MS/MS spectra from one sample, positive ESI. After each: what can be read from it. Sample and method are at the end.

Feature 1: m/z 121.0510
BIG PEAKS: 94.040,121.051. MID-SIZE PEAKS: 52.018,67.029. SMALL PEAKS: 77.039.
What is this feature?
Main product ions: 94.040 C4H4N3+, 67.029 C3H3N2+, 52.018 C3H2N+. Putatively Purine (C5H4N4, [M+H]+): c1ncc2nc[nH]c2n1.

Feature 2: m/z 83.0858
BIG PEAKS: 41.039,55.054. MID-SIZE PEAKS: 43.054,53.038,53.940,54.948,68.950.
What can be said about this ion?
Peaks explained: 55.054 C4H7+, 41.039 C3H5+. Ion formula C6H11+; adduct and structure open. Estimated probability 0.94.

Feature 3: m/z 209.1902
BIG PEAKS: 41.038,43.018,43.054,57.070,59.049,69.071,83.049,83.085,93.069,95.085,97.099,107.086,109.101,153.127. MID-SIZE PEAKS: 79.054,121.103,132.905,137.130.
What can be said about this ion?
Assigned ions: 109.101 C8H13+, 95.085 C7H11+, 83.085 C6H11+, 57.070 C4H9+, 43.054 C3H7+, 43.018 C2H3O+. Likely formula C14H24O ([M+H]+, ion C14H25O+). Estimated probability 0.96.

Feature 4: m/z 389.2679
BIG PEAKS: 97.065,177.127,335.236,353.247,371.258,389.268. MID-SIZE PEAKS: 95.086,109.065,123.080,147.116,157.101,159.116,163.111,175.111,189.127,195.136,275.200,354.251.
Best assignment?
Main product ions: 353.247 C24H33O2+, 97.065 C6H9O+. Ion formula C24H37O4+; adduct and structure open. Class: Steroids and steroid derivatives. Estimated probability 1.00.

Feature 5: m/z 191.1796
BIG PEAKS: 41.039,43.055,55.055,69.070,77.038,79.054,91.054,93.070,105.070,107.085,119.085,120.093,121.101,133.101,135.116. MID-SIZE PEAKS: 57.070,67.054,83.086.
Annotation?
Assigned ions: 135.116 C10H15+, 119.085 C9H11+, 107.085 C8H11+, 105.070 C8H9+, 93.070 C7H9+, 91.054 C7H7+. Ion formula C14H23+; adduct and structure open. May be an in-source fragment. Estimated probability 1.00.

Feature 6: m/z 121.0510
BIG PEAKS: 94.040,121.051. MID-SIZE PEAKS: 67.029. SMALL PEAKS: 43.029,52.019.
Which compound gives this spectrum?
Assigned ions: 94.040 C4H4N3+, 67.029 C3H3N2+, 52.019 C3H2N+. Purine, C5H4N4, [M+H]+, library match (level 2). SMILES c1ncc2nc[nH]c2n1.

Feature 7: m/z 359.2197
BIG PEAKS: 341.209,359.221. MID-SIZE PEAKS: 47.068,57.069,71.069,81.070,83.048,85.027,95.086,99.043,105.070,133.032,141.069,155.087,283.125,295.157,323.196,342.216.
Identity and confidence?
Peaks explained: 341.209 C20H30NaO3+, 105.070 C8H9+, 95.086 C7H11+, 81.070 C6H9+, 57.069 C4H9+. Ion formula C20H32NaO4+; adduct and structure open. Estimated probability 0.96.
Structure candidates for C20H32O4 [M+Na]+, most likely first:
- PGB1, CCCCCC(O)C=CC1=C(CCCCCCC(=O)O)C(=O)CC1 11%
- 11-deoxy Prostaglandin E2, CCCCCC(O)C=CC1CCC(=O)C1CC=CCCCC(=O)O 5%
- something else 84%

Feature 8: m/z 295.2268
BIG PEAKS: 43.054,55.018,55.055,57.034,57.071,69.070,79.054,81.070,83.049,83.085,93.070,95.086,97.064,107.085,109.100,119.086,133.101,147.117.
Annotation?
Fragment formulas: 95.086 C7H11+, 81.070 C6H9+, 55.055 C4H7+. Ion formula C18H31O3+; adduct and structure open. Estimated probability 1.00.

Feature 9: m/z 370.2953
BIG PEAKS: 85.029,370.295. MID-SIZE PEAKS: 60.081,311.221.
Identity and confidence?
Fragments: 311.221 C18H31O4+, 85.029 C4H5O2+, 60.081 C3H10N+. Lipid: CAR 14:1 (C21H39NO4, [M+H]+).

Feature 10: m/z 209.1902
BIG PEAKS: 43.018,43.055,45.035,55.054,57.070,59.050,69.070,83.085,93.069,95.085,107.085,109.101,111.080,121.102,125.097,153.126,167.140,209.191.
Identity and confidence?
Fragments: 111.080 C7H11O+, 109.101 C8H13+, 107.085 C8H11+, 95.085 C7H11+, 57.070 C4H9+, 43.018 C2H3O+. Ion formula C14H25O+; adduct and structure open. Estimated probability 1.00.
Structure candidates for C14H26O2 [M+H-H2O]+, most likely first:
- 2,4,7,9-Tetramethyl-5-decyne-4,7-diol, CC(C)CC(C)(O)C#CC(C)(O)CC(C)C 22%
- something else 78%

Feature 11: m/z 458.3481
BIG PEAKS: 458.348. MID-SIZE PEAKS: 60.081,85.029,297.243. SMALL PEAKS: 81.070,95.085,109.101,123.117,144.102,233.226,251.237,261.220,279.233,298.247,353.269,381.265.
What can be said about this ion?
Main product ions: 297.243 C18H33O3+, 85.029 C4H5O2+, 60.081 C3H10N+. Level 3: CAR 18:1;O2 | C25H47NO6 | [M+H]+.

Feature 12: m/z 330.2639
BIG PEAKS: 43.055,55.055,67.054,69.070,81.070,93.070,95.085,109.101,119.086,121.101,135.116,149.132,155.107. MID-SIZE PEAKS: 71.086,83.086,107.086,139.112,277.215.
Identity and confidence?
Assigned ions: 109.101 C8H13+, 81.070 C6H9+. Likely formula C18H32O4 ([M+NH4]+, ion C18H36NO4+). Estimated probability 0.96.

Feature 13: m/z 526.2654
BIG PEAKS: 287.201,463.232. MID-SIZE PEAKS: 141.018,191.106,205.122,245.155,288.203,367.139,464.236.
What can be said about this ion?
Fragment formulas: 463.232 C25H35O8+, 287.201 C19H27O2+, 205.122 C13H17O2+, 191.106 C12H15O2+. Likely formula C26H36O10 ([M+NH4]+, ion C26H40NO10+). Estimated probability 0.92.

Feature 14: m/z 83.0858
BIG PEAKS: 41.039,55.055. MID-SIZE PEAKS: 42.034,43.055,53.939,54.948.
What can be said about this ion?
Main product ions: 55.055 C4H7+, 41.039 C3H5+. Ion formula C6H11+; adduct and structure open. Estimated probability 0.94.

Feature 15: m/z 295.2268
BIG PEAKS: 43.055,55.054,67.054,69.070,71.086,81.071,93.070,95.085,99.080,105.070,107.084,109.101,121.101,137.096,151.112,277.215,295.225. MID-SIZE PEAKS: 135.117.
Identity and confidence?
Assigned ions: 277.215 C18H29O2+, 109.101 C8H13+, 95.085 C7H11+, 81.071 C6H9+, 71.086 C5H11+, 43.055 C3H7+. Likely formula C18H30O3 ([M+H]+, ion C18H31O3+). Estimated probability 1.00.

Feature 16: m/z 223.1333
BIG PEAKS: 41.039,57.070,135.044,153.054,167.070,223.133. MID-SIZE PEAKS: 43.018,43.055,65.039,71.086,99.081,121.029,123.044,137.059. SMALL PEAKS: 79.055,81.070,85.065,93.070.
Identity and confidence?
Assigned ions: 153.054 C8H9O3+, 135.044 C8H7O2+, 57.070 C4H9+. Ion formula C13H19O3+; adduct and structure open. Estimated probability 0.99.

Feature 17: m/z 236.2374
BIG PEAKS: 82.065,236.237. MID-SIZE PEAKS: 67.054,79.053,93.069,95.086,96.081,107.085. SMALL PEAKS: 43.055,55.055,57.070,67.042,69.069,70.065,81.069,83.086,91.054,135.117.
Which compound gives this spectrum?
Ion formula C16H30N+; adduct and structure open. Estimated probability 0.98.

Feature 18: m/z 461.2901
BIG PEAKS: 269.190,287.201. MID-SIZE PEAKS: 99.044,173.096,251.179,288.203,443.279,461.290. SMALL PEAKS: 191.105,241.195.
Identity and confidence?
Main product ions: 443.279 C27H39O5+, 287.201 C19H27O2+, 269.190 C19H25O+, 251.179 C19H23+, 173.096 C12H13O+, 99.044 C5H7O2+. Ion formula C27H41O6+; adduct and structure open. Estimated probability 1.00.

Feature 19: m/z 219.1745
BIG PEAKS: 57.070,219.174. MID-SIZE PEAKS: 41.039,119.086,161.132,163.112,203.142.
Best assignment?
Main product ions: 203.142 C14H19O+, 163.112 C11H15O+, 57.070 C4H9+, 41.039 C3H5+. Ion formula C15H23O+; adduct and structure open. Estimated probability 1.00.

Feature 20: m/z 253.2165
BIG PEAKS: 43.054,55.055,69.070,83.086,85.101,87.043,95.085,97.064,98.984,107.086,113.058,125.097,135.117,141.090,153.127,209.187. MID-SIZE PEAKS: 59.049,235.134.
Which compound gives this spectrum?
Fragment formulas: 153.127 C10H17O+, 141.090 C8H13O2+, 135.117 C10H15+, 125.097 C8H13O+, 95.085 C7H11+, 69.070 C5H9+. Ion formula C16H29O2+; adduct and structure open. Estimated probability 0.99.

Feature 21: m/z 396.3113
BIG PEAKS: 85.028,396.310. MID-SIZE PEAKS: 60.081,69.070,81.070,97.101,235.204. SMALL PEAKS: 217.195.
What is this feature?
Fragment formulas: 217.195 C16H25+, 97.101 C7H13+, 85.028 C4H5O2+, 81.070 C6H9+, 69.070 C5H9+, 60.081 C3H10N+. Ion formula C23H42NO4+; adduct and structure open. Estimated probability 1.00.

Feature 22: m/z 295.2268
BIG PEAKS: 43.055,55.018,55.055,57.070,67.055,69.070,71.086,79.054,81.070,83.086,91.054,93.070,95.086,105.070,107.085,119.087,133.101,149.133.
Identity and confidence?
Main product ions: 133.101 C10H13+, 93.070 C7H9+, 81.070 C6H9+, 69.070 C5H9+, 67.055 C5H7+, 55.055 C4H7+. Ion formula C18H31O3+; adduct and structure open. Estimated probability 1.00.

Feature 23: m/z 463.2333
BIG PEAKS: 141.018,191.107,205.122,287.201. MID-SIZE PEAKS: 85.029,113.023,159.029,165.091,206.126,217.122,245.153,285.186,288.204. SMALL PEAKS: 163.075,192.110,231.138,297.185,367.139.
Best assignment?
Fragments: 287.201 C19H27O2+, 205.122 C13H17O2+, 191.107 C12H15O2+. Ion formula C25H35O8+; adduct and structure open. Estimated probability 0.98.

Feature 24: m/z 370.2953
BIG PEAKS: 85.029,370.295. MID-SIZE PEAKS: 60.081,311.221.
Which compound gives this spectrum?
Fragments: 85.029 C4H5O2+, 60.081 C3H10N+. acylcarnitine; CAR 14:1; C21H39NO4; [M+H]+.

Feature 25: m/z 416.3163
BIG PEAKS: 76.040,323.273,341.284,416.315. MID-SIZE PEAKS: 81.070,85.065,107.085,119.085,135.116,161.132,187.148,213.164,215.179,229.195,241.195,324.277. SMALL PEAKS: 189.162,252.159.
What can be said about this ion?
Assigned ions: 341.284 C24H37O+, 323.273 C24H35+, 213.164 C16H21+, 135.116 C10H15+, 85.065 C5H9O+, 76.040 C2H6NO2+. Ion formula C26H42NO3+; adduct and structure open. Estimated probability 1.00.

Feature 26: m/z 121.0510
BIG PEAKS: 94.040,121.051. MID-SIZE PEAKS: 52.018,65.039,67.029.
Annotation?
The precursor loses CHN (hydrogen cyanide) to 94.040. [M+H]+, C5H4N4, c1ncc2nc[nH]c2n1, Purine [level 2].

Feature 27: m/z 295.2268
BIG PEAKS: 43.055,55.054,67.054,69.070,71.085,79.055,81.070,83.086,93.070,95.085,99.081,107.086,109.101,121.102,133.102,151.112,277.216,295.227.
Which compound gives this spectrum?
Fragment formulas: 71.085 C5H11+, 43.055 C3H7+. Ion formula C18H31O3+; adduct and structure open. Estimated probability 1.00.

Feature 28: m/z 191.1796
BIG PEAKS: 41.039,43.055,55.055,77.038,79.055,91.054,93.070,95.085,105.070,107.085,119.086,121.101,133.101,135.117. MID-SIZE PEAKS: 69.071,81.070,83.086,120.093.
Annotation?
Peaks explained: 135.117 C10H15+, 93.070 C7H9+. Ion formula C14H23+; adduct and structure open. May be an in-source fragment. Estimated probability 1.00.

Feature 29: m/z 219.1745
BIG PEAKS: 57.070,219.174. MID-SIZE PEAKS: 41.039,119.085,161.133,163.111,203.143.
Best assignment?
Assigned ions: 203.143 C14H19O+, 163.111 C11H15O+, 161.133 C12H17+, 119.085 C9H11+, 57.070 C4H9+, 41.039 C3H5+. Ion formula C15H23O+; adduct and structure open. Estimated probability 1.00.
Structure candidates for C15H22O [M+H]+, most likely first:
- C=C1C=C(C(C)(C)C)C(=O)C(C(C)(C)C)=C1 17%
- 3,5-Di-tert-butylbenzaldehyde, CC(C)(C)c1cc(C=O)cc(C(C)(C)C)c1 5%
- something else 78%

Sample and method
Sample origin: Homo sapiens
Acquired on: 6545 Q-TOF LC/MS
Sample metadata: dose: 50 uL injection
Project: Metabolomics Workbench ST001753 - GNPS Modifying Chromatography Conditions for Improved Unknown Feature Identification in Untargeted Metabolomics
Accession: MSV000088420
